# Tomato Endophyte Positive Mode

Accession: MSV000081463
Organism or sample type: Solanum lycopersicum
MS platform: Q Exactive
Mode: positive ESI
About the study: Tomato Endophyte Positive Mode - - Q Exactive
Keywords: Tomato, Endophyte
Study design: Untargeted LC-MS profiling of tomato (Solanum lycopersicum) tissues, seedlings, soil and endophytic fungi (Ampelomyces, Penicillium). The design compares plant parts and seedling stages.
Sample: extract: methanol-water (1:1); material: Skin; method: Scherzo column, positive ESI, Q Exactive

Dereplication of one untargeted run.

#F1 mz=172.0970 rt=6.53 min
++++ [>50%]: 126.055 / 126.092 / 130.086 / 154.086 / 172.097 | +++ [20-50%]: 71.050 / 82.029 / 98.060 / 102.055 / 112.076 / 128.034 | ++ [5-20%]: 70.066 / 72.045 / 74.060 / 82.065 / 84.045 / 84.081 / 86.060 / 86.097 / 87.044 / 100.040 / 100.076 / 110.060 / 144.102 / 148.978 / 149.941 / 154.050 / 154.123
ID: Ion formula C8H14NO3+; adduct and structure open.
Annotated peaks: 172.097 precursor | 154.086 C8H12NO2+ (loss of H2O) | 144.102 C7H14NO2+ (loss of CO) | 130.086 C6H12NO2+ (loss of C2H2O) | 128.034 C5H6NO3+ (loss of C3H8) | 126.092 C7H12NO+ (loss of CH2O2) | 126.055 C6H8NO2+ (loss of C2H6O) | 112.076 C6H10NO+ (loss of C2H4O2) | 110.060 C6H8NO+ (loss of C2H6O2) | 102.055 C4H8NO2+ (loss of C4H6O) | 100.076 C5H10NO+ (loss of C3H4O2) | 100.040 C4H6NO2+ (loss of C4H8O) | 98.060 C5H8NO+ (loss of C3H6O2) | 87.044 C4H7O2+ (loss of C4H7NO) | 86.097 C5H12N+ (loss of C3H2O3) | 86.060 C4H8NO+ (loss of C4H6O2) | 84.081 C5H10N+ (loss of C3H4O3) | 84.045 C4H6NO+ (loss of C4H8O2) | 82.065 C5H8N+ (loss of C3H6O3) | 82.029 C4H4NO+ (loss of C4H10O2) | 74.060 C3H8NO+ (loss of C5H6O2) | 72.045 C3H6NO+ | 71.050 C4H7O+ | 70.066 C4H8N+

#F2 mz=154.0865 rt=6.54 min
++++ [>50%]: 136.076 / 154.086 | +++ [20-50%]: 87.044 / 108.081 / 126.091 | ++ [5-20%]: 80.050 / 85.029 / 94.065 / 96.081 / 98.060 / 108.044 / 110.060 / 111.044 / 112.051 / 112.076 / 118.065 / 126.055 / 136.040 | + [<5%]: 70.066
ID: Ion formula C8H12NO2+; adduct and structure open.
Annotated peaks: 154.086 precursor | 136.076 C8H10NO+ (loss of H2O) | 126.091 C7H12NO+ (loss of CO) | 126.055 C6H8NO2+ (loss of C2H4) | 118.065 C8H8N+ (loss of 2 H2O) | 112.076 C6H10NO+ (loss of C2H2O) | 111.044 C6H7O2+ (loss of C2H5N) | 110.060 C6H8NO+ (loss of C2H4O) | 108.081 C7H10N+ (loss of CH2O2) | 108.044 C6H6NO+ (loss of C2H6O) | 98.060 C5H8NO+ (loss of C3H4O) | 96.081 C6H10N+ (loss of C2H2O2) | 94.065 C6H8N+ (loss of C2H4O2) | 87.044 C4H7O2+ (loss of C4H5N) | 85.029 C4H5O2+ (loss of C4H7N) | 80.050 C5H6N+ (loss of C3H6O2) | 70.066 C4H8N+ (loss of C4H4O2)

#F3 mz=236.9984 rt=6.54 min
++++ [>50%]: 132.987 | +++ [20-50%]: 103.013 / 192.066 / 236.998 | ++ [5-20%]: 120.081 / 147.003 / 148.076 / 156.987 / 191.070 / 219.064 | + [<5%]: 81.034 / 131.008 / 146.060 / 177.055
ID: Unknown.
